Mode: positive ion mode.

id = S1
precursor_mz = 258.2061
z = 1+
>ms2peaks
55.0543 91 C4H7+
57.0701 68 C4H9+
67.0543 92 C5H7+
69.0698 111 C5H9+
71.0852 39
73.0286 36
81.0698 138 C6H9+
83.0854 155 C6H11+
93.0113 36
93.0697 108 C7H9+
95.0854 116 C7H11+
97.0651 52 C6H9O+
97.1013 95 C7H13+
104.1066 55 C5H14NO+
107.0852 106 C8H11+
121.1011 107 C9H13+
163.1477 96 C12H19+
180.1746 177 C12H22N+
181.1588 82 C12H21O+
226.1799 999 C13H24NO2+
227.1651 37
$$$$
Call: C14H28NO3+; most likely C14H27NO3 as [M+H]+. No structure assigned. Elutes at 6.3 min.

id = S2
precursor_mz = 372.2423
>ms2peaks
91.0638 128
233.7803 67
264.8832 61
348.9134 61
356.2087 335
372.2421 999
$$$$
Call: No annotation. Elutes at 6.3 min.

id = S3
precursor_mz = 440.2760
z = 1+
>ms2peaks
54.9767 42
60.0809 153 C3H10N+
71.0727 86
75.1015 59
76.1036 51
86.0963 460 C5H12N+
91.0666 168
104.1069 999 C5H14NO+
124.9996 206 C2H6O4P+
169.0257 71 C4H10O5P+
172.1204 61
177.1212 57
184.0734 949 C5H15NO4P+
194.9989 61
263.7783 56
440.2769 383 C20H43NO7P+ (precursor)
$$$$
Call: Level 3: LPC 12:0 | C20H42NO7P | [M+H]+. Elutes at 6.3 min.

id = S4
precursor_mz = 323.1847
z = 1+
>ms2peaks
55.0544 104 C4H7+
67.0543 109 C5H7+
69.0700 62 C5H9+
81.0697 283 C6H9+
91.0541 46 C7H7+
91.0655 55
93.0698 161 C7H9+
95.0854 466 C7H11+
109.1010 140 C8H13+
123.0803 49 C8H11O+
123.1167 222 C9H15+
135.0803 58 C9H11O+
137.0597 66 C8H9O2+
139.0752 350 C8H11O2+
151.0751 545 C9H11O2+
151.1115 202 C10H15O+
155.0699 115 C8H11O3+
163.0752 63 C10H11O2+
167.0701 999 C9H11O3+
169.1224 75 C10H17O2+
177.0903 117 C11H13O2+
189.0910 185 C12H13O2+
191.1066 107 C12H15O2+
207.1013 50 C12H15O3+
269.1531 84 C18H21O2+
287.1637 233 C18H23O3+
305.1742 231 C18H25O4+
323.1837 70 C18H27O5+ (precursor)
$$$$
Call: The ion is C18H27O5+. Elutes at 6.3 min.

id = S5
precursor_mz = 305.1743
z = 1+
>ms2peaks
55.0545 82 C4H7+
67.0540 34
69.0698 36
81.0699 44 C6H9+
91.0538 35
91.0668 60
93.0696 71 C7H9+
95.0853 87 C7H11+
97.1010 48 C7H13+
109.1010 63 C8H13+
123.0803 102 C8H11O+
125.0959 62 C8H13O+
135.0802 104 C9H11O+
149.0963 77 C10H13O+
151.0752 999 C9H11O2+
161.0954 40
163.0753 101 C10H11O2+
175.0751 104 C11H11O2+
177.0910 188 C11H13O2+
189.0906 340 C12H13O2+
191.1059 133 C12H15O2+
203.1070 45 C13H15O2+
231.1378 35
259.1686 67 C17H23O2+
269.1528 140 C18H21O2+
277.1426 38
287.1639 262 C18H23O3+
305.1742 128 C18H25O4+ (precursor)
$$$$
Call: The ion is C18H25O4+. Class: Benzopyrans. Co-elutes with S4, which gives this ion as a fragment: possibly formed in the source. Elutes at 6.3 min.

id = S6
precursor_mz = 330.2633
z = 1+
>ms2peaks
57.0700 97 C4H9+
70.0648 43 C4H8N+
71.0854 38 C5H11+
73.0283 827 C3H5O2+
91.0675 41
116.0702 72 C5H10NO2+
212.2370 118 C14H30N+
258.2420 52 C15H32NO2+
284.2582 238 C17H34NO2+
330.2631 999 C18H36NO4+ (precursor)
$$$$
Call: The ion is C18H36NO4+. Elutes at 6.4 min.

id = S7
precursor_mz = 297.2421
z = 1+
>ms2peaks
55.0544 251 C4H7+
67.0542 761 C5H7+
69.0698 303 C5H9+
71.0490 159 C4H7O+
79.0540 260 C6H7+
81.0698 999 C6H9+
83.0854 180 C6H11+
85.0647 107 C5H9O+
91.0542 105 C7H7+
93.0698 314 C7H9+
95.0855 908 C7H11+
97.1010 114 C7H13+
105.0698 105 C8H9+
107.0854 197 C8H11+
109.1011 424 C8H13+
119.0854 111 C9H11+
121.1013 182 C9H13+
123.1166 189 C9H15+
131.0856 74 C10H11+
133.1013 113 C10H13+
135.1166 183 C10H15+
137.1326 105 C10H17+
147.1170 105 C11H15+
161.1325 110 C12H17+
243.2102 75 C18H27+
261.2207 197 C18H29O+
279.2314 813 C18H31O2+
297.2410 211 C18H33O3+ (precursor)
$$$$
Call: The ion is C18H33O3+. Elutes at 6.4 min.

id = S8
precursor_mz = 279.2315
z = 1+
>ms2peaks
55.0544 178 C4H7+
67.0543 898 C5H7+
69.0700 217 C5H9+
79.0541 281 C6H7+
81.0698 989 C6H9+
83.0855 157 C6H11+
91.0541 108 C7H7+
91.0675 82
93.0699 288 C7H9+
95.0854 999 C7H11+
97.0647 94 C6H9O+
105.0699 91 C8H9+
107.0857 140 C8H11+
109.1012 378 C8H13+
119.0854 92 C9H11+
121.1010 197 C9H13+
123.1168 160 C9H15+
133.1013 88 C10H13+
135.1163 130 C10H15+
137.1325 90 C10H17+
145.1008 70 C11H13+
147.1165 101 C11H15+
149.0235 199
161.1325 105 C12H17+
219.0567 76
243.2107 87 C18H27+
261.2219 176 C18H29O+
279.2315 539 C18H31O2+ (precursor)
$$$$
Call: The ion is C18H31O2+. Class: Fatty Acyls. Elutes at 6.4 min.

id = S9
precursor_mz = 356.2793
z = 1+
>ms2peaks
55.0544 84 C4H7+
60.0445 263 C2H6NO+
67.0541 145 C5H7+
69.0700 123 C5H9+
79.0539 92 C6H7+
81.0697 314 C6H9+
83.0857 74 C6H11+
91.0658 119
93.0699 77 C7H9+
95.0855 212 C7H11+
100.8590 63
105.0698 96 C8H9+
107.0852 130 C8H11+
109.1011 120 C8H13+
180.9581 63
235.1868 74
263.2181 69
314.2706 95
321.2415 279 C20H33O3+
356.2795 999 C20H38NO4+ (precursor)
$$$$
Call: The ion is C20H38NO4+. Elutes at 6.4 min.

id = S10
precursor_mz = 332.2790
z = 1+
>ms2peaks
55.0545 234 C4H7+
67.0542 780 C5H7+
69.0699 273 C5H9+
71.0492 87 C4H7O+
79.0541 173 C6H7+
81.0698 999 C6H9+
83.0854 189 C6H11+
91.0542 91 C7H7+
91.0656 125
93.0699 233 C7H9+
95.0854 712 C7H11+
97.1011 116 C7H13+
107.0855 136 C8H11+
109.1011 471 C8H13+
119.0854 98 C9H11+
121.1011 267 C9H13+
123.1166 189 C9H15+
135.1167 117 C10H15+
137.1323 84 C10H17+
139.1121 158 C9H15O+
147.1166 120 C11H15+
173.1170 152 C9H17O3+
203.1275 268 C10H19O4+
243.2096 77 C18H27+
259.1899 142 C14H27O4+
261.2201 139 C18H29O+
279.2318 477 C18H31O2+
297.2413 78 C18H33O3+
$$$$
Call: C18H38NO4+; most likely C18H34O4 as [M+NH4]+. No structure assigned. Class: Fatty Acyls. Elutes at 6.4 min.

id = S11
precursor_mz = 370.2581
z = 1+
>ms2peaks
55.0181 151 C3H3O+
55.0545 188 C4H7+
67.0543 374 C5H7+
69.0699 262 C5H9+
71.0491 113 C4H7O+
79.0542 374 C6H7+
81.0334 232 C5H5O+
81.0697 443 C6H9+
83.0489 115 C5H7O+
85.0282 999 C4H5O2+
91.0541 496 C7H7+
91.0638 147
91.0691 98
93.0698 393 C7H9+
95.0489 177 C6H7O+
95.0854 176 C7H11+
105.0697 340 C8H9+
107.0855 237 C8H11+
109.0645 107 C7H9O+
117.0696 373 C9H9+
121.1009 112 C9H13+
123.0803 207 C8H11O+
131.0850 310 C10H11+
133.0649 99 C9H9O+
149.0958 348 C10H13O+
151.0750 159 C9H11O2+
151.1112 121 C10H15O+
177.0908 188 C11H13O2+
$$$$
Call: [M+H]+ of CAR 13:2;O, C20H35NO5 (rule-based lipid annotation). Elutes at 6.5 min.

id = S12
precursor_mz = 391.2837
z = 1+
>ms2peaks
79.0544 117 C6H7+
81.0697 251 C6H9+
91.0544 129 C7H7+
93.0699 266 C7H9+
95.0853 208 C7H11+
105.0698 209 C8H9+
107.0854 264 C8H11+
109.1012 187 C8H13+
119.0854 230 C9H11+
121.1012 146 C9H13+
131.0853 133 C10H11+
133.1010 223 C10H13+
135.1173 100 C10H15+
145.1010 959 C11H13+
147.1168 199 C11H15+
149.0238 105
149.1326 265 C11H17+
157.1009 135 C12H13+
159.1166 213 C12H15+
199.1485 191 C15H19+
201.1643 119 C15H21+
213.1633 141 C16H21+
215.1791 153 C16H23+
227.1794 113 C17H23+
309.2571 999 C23H33+
337.2524 220 C24H33O+
355.2621 863 C24H35O2+
373.2727 556 C24H37O3+
$$$$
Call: 12-Ketolithocholic acid, C24H38O4, [M+H]+, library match (level 2). SMILES CC(CCC(=O)O)C1CCC2C3CCC4CC(O)CCC4(C)C3CC(=O)C12C. Compound class: Lipids and lipid-like molecules / Steroids and steroid derivatives. Elutes at 6.5 min.

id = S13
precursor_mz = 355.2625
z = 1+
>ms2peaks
67.0542 193 C5H7+
81.0697 129 C6H9+
91.0539 90 C7H7+
91.0676 70
93.0698 149 C7H9+
95.0852 190 C7H11+
97.0554 68
105.0692 67 C8H9+
107.0855 153 C8H11+
109.1013 112 C8H13+
119.0850 126 C9H11+
128.9711 72
131.0854 102 C10H11+
145.1009 785 C11H13+
147.1159 131 C11H15+
149.1323 211 C11H17+
159.1166 96 C12H15+
161.1319 93 C12H17+
185.1324 152 C14H17+
199.1472 162 C15H19+
201.1635 143 C15H21+
213.1634 75 C16H21+
215.1774 88
222.7841 63
247.7741 69
309.2575 703 C23H33+
337.2528 160 C24H33O+
355.2622 999 C24H35O2+ (precursor)
$$$$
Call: The ion is C24H35O2+. Class: Steroids and steroid derivatives. Possibly formed in the source. Elutes at 6.5 min.

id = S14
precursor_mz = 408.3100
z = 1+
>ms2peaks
81.0697 112 C6H9+
93.0698 90 C7H9+
95.0853 117 C7H11+
105.0697 103 C8H9+
107.0853 143 C8H11+
109.1010 94 C8H13+
119.0853 102 C9H11+
121.1009 69 C9H13+
131.0854 58 C10H11+
133.1010 83 C10H13+
145.1010 505 C11H13+
147.1168 96 C11H15+
149.1323 161 C11H17+
157.1008 59 C12H13+
159.1168 102 C12H15+
161.1323 69 C12H17+
185.1326 61 C14H17+
199.1479 123 C15H19+
201.1636 81 C15H21+
213.1637 102 C16H21+
215.1791 86 C16H23+
227.1785 60
309.2571 603 C23H33+
319.2424 52
337.2513 187 C24H33O+
355.2622 697 C24H35O2+
373.2726 999 C24H37O3+
391.2831 327 C24H39O4+
$$$$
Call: C24H38O4, seen as [M+NH4]+. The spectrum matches 12-Ketolithocholic acid, CC(CCC(=O)O)C1CCC2C3CCC4CC(O)CCC4(C)C3CC(=O)C12C (MSI level 2). Belongs to Lipids and lipid-like molecules > Steroids and steroid derivatives. Elutes at 6.5 min.

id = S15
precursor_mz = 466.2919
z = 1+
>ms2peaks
55.0544 114 C4H7+
57.0337 93 C3H5O+
60.0809 130 C3H10N+
67.0543 258 C5H7+
69.0699 179 C5H9+
81.0696 256 C6H9+
83.0852 116 C6H11+
86.0962 471 C5H12N+
91.0542 81 C7H7+
91.0656 373
93.0699 164 C7H9+
95.0854 257 C7H11+
104.1069 913 C5H14NO+
107.0851 86 C8H11+
109.1011 78 C8H13+
112.9996 766 CH6O4P+
114.0910 102 C6H12NO+
119.0855 82 C9H11+
121.1005 78 C9H13+
124.9998 238 C2H6O4P+
131.0847 60 C10H11+
169.0256 894 C4H10O5P+
184.0733 999 C5H15NO4P+
222.1133 69
275.1213 58
337.2750 311
403.2955 473
466.2917 287 C22H45NO7P+ (precursor)
$$$$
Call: The ion is C22H45NO7P+. Class: Glycerophospholipids. Elutes at 6.6 min.

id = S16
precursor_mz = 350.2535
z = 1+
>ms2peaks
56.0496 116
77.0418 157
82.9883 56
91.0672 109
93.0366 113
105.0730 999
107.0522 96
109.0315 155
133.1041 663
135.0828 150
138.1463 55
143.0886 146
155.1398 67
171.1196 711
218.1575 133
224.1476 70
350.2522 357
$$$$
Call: Not annotated. Elutes at 6.6 min.

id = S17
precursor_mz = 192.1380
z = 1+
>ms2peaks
68.9494 33
72.0442 73 C3H6NO+
91.0538 45 C7H7+
91.0642 190
100.0754 55 C5H10NO+
107.0492 91 C7H7O+
109.0645 80 C7H9O+
119.0490 999 C8H7O+
135.0803 37
136.0831 41
165.1610 33
174.1116 36
192.1378 628 C12H18NO+ (precursor)
$$$$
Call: The ion is C12H18NO+. Class: Benzene and substituted derivatives. Elutes at 6.6 min.

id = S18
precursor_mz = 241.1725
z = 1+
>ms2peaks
55.0544 153 C4H7+
59.9903 45 CH2NS+
77.0167 137
83.0854 376 C6H11+
91.0680 18
100.1119 584 C6H14N+
142.0683 21 C7H12NS+
159.0951 47 C7H15N2S+
241.1729 999 C13H25N2S+ (precursor)
$$$$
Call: [M+H]+ of N,N'-Dicyclohexylthiourea (C13H24N2S); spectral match. S=C(NC1CCCCC1)NC1CCCCC1 A positional isomer or stereoisomer could give the same spectrum. Elutes at 6.7 min.

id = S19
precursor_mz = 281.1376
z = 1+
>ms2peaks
55.0544 82 C4H7+
57.0337 204 C3H5O+
61.0286 157 C2H5O2+
69.0335 665 C4H5O+
71.0490 43 C4H7O+
73.0284 37
79.0542 38
81.0333 41 C5H5O+
83.0489 140 C5H7O+
85.0283 210 C4H5O2+
87.0441 32
91.0388 89 C3H7O3+
91.0541 112 C7H7+
105.0697 103 C8H9+
107.0854 999 C8H11+
109.0648 57 C7H9O+
111.0439 78 C6H7O2+
119.0854 98 C9H11+
129.0546 87 C6H9O3+
135.0803 991 C9H11O+
147.0651 74 C6H11O4+
$$$$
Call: The ion is C15H21O5+. Elutes at 6.7 min.
Chance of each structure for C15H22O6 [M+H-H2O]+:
  Cc1ccc(C2OC(CO)C(O)C(C(O)CO)O2)cc1C, p=0.27
  Cc1ccc(C2OCC(O)C(C(O)C(O)CO)O2)cc1C, p=0.09
  Cc1ccc(C2OCC(O)C(C(O)C(O)CO)O2)c(C)c1, p=0.07
  other, p=0.57

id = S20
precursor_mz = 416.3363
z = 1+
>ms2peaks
60.0809 100 C3H10N+
85.0283 999 C4H5O2+
91.0541 38
91.0667 36
107.0857 33
119.0855 536 C9H11+
120.0888 216
416.3362 578 C23H46NO5+ (precursor)
$$$$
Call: Fragments are those of a acylcarnitine. Mass fits CAR 16:0;O, C23H45NO5, as [M+H]+. The places of the oxygens and of any double bond are not determined. Elutes at 6.7 min.

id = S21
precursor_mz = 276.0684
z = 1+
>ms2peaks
72.9475 31
77.0980 33
88.9780 32
91.0640 39
143.0736 115 C10H9N+•
158.0602 247 C10H8NO+
169.0521 235 C11H7NO+•
171.0676 193 C11H9NO+•
172.0754 49 C11H10NO+
174.0377 53 C10H8NS+
202.0317 999 C11H8NOS+
216.0471 338 C12H10NOS+
244.0431 147 C13H10NO2S+
276.0682 825 C14H14NO3S+ (precursor)
$$$$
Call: The ion is C14H14NO3S+. Elutes at 6.7 min.

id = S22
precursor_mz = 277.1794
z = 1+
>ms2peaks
55.0179 77 C3H3O+
55.0544 95 C4H7+
63.9515 49
69.0699 65 C5H9+
73.9662 48
81.0698 390 C6H9+
88.1055 56
91.0540 64 C7H7+
91.0654 148
93.0697 111 C7H9+
104.0060 48
107.0856 97 C8H11+
109.0644 107 C7H9O+
111.0436 190 C6H7O2+
118.1250 60
119.0854 57 C9H11+
133.1010 61 C10H13+
135.1169 72 C10H15+
137.0596 999 C8H9O2+
225.8567 58
277.1795 157 C17H25O3+ (precursor)
$$$$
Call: The ion is C17H25O3+. Elutes at 6.8 min.

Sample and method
Sample origin: Mus musculus
Mass spectrometer: Q Exactive
Study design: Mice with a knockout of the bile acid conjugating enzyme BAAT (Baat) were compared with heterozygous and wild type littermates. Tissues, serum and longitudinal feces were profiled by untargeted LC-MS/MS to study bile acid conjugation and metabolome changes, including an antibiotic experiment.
Extract: 70% methanol
Material: cecum
Genotype: wild type
Study: BAAT knockout mouse metabolome
Keywords: Mouse, bile acid, BAAT
